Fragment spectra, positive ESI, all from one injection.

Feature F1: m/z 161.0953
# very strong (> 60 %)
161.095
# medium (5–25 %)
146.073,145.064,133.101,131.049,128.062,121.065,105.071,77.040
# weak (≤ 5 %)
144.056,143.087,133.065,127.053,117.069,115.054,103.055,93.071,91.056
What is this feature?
Ion formula C11H13O+; adduct and structure open. Observed at 2.8 min.
Peak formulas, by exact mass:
93.071 = C7H9+
105.071 = C8H9+
115.054 = C9H7+
117.069 = C9H9+
121.065 = C8H9O+
128.062 = C10H8+•
131.049 = C9H7O+
133.065 = C9H9O+
133.101 = C10H13+
145.064 = C10H9O+
146.073 = C10H10O+•
161.095 = C11H13O+ (precursor)

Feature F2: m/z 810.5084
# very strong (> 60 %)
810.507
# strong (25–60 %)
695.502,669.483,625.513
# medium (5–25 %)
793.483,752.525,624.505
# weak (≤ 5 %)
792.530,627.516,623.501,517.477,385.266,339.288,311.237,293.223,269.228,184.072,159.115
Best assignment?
Precursor ion composition C47H73NO8P+; no structure assigned. Observed at 5.2 min.
Peak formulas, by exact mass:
311.237 = C22H31O+
623.501 = C41H67O4+
695.502 = C43H70NO4P+•
793.483 = C47H70O8P+
810.507 = C47H73NO8P+ (precursor)

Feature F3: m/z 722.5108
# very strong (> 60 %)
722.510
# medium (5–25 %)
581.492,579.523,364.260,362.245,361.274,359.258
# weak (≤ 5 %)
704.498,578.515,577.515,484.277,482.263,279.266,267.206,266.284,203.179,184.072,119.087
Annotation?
Likely formula C41H72NO7P ([M+H]+, ion C41H73NO7P+). Observed at 6.2 min.
Peak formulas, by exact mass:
184.072 = C5H15NO4P+
266.284 = C18H36N+
359.258 = C23H35O3+
361.274 = C23H37O3+
362.245 = C18H37NO4P+
364.260 = C18H39NO4P+
704.498 = C41H71NO6P+
722.510 = C41H73NO7P+ (precursor)

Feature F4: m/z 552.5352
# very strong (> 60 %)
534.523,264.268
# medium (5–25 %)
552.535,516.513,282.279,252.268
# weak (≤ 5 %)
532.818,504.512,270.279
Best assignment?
Level 3: Cer 18:1;O2/17:0 | C35H69NO3 | [M+H]+. Observed at 7.2 min.
Peak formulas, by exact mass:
252.268 = C17H34N+
264.268 = C18H34N+
282.279 = C18H36NO+
504.512 = C34H66NO+
516.513 = C35H66NO+
534.523 = C35H68NO2+
552.535 = C35H70NO3+ (precursor)

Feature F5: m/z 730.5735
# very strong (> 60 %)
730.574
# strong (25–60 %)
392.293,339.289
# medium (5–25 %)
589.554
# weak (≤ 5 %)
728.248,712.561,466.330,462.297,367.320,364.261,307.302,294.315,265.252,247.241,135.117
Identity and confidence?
Likely formula C41H80NO7P ([M+H]+, ion C41H81NO7P+). Observed at 7.8 min.
Peak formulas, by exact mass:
339.289 = C21H39O3+
462.297 = C23H45NO6P+
589.554 = C39H73O3+
730.574 = C41H81NO7P+ (precursor)

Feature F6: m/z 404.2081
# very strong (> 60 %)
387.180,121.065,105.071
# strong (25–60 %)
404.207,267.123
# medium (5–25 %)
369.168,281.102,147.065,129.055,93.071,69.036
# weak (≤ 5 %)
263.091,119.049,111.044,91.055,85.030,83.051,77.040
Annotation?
Likely formula C22H26O6 ([M+NH4]+, ion C22H30NO6+). Observed at 0.5 min.
Peak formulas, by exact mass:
105.071 = C8H9+
111.044 = C6H7O2+
119.049 = C8H7O+
121.065 = C8H9O+
129.055 = C6H9O3+
147.065 = C6H11O4+
267.123 = C14H19O5+
281.102 = C14H17O6+
369.168 = C22H25O5+
387.180 = C22H27O6+
404.207 = C22H30NO6+ (precursor)
Possible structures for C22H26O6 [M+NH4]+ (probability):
Cc1ccc(C2OC3COC(c4ccc(C)cc4)OC3C(C(O)CO)O2)cc1 0.47
Cc1cccc(C2OC3COC(c4cccc(C)c4)OC3C(C(O)CO)O2)c1 0.06
Cc1ccccc1C1OC2COC(c3ccccc3C)OC2C(C(O)CO)O1 0.05
Cc1ccc(C2OCC(C3OC(c4ccc(C)cc4)OC3C(O)CO)O2)cc1 0.04
something else 0.38

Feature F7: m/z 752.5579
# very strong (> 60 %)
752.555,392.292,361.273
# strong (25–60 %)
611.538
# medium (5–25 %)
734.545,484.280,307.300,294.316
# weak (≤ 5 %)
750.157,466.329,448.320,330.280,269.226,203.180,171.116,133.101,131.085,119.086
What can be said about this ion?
Lipid PE O-38:5 (C43H78NO7P, [M+H]+); chains and positions are not fixed. Observed at 7.3 min.
Peak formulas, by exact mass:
203.180 = C15H23+
269.226 = C20H29+
294.316 = C20H40N+
307.300 = C21H39O+
361.273 = C23H37O3+
392.292 = C20H43NO4P+
484.280 = C25H43NO6P+
611.538 = C41H71O3+
734.545 = C43H77NO6P+
752.555 = C43H79NO7P+ (precursor)

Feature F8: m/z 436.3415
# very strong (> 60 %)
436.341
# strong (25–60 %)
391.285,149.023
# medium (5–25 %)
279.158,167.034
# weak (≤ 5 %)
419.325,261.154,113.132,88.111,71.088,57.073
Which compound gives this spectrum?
Likely formula C26H42O4 ([M+NH4]+, ion C26H46NO4+). Observed at 3.4 min.
Peak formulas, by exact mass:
149.023 = C8H5O3+
167.034 = C8H7O4+
279.158 = C16H23O4+
391.285 = C24H39O4+
436.341 = C26H46NO4+ (precursor)

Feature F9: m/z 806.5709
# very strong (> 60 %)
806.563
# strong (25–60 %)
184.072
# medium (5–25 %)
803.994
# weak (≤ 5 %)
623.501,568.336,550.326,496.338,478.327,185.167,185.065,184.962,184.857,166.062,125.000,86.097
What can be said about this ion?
[M+H]+ of PC 38:6, C46H80NO8P (rule-based lipid annotation). Only the total of carbons and double bonds is known. Observed at 6.2 min.
Peak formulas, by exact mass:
86.097 = C5H12N+
125.000 = C2H6O4P+
184.072 = C5H15NO4P+
496.338 = C24H51NO7P+
550.326 = C30H49NO6P+
806.563 = C46H81NO8P+ (precursor)

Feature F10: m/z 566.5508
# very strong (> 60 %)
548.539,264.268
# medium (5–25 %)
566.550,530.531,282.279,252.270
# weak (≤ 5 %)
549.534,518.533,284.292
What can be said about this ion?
Lipid: Cer 18:1;O2/18:0 (C36H71NO3, [M+H]+). Double-bond positions are not determined. Observed at 7.2 min.
Peak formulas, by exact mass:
252.270 = C17H34N+
264.268 = C18H34N+
282.279 = C18H36NO+
530.531 = C36H68NO+
548.539 = C36H70NO2+
566.550 = C36H72NO3+ (precursor)

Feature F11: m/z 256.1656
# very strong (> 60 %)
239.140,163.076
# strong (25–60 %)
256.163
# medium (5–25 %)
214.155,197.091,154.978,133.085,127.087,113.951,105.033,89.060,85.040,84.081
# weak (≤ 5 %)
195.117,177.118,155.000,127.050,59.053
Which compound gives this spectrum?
Ion formula probably C12H22N3O3+. Observed at 18.2 min.
Peak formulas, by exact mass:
84.081 = C5H10N+
85.040 = C3H5N2O+
105.033 = C7H5O+
127.087 = C6H11N2O+
163.076 = C10H11O2+
197.091 = C9H13N2O3+
214.155 = C10H20N3O2+
239.140 = C12H19N2O3+
256.163 = C12H22N3O3+ (precursor)

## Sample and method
Organism or sample type: Mus musculus
Study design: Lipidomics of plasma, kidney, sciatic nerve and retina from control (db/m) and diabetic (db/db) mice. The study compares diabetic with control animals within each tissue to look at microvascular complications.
Enos background: +/+
Health: diabetic
Material: retina
Genotype: db/db
Project: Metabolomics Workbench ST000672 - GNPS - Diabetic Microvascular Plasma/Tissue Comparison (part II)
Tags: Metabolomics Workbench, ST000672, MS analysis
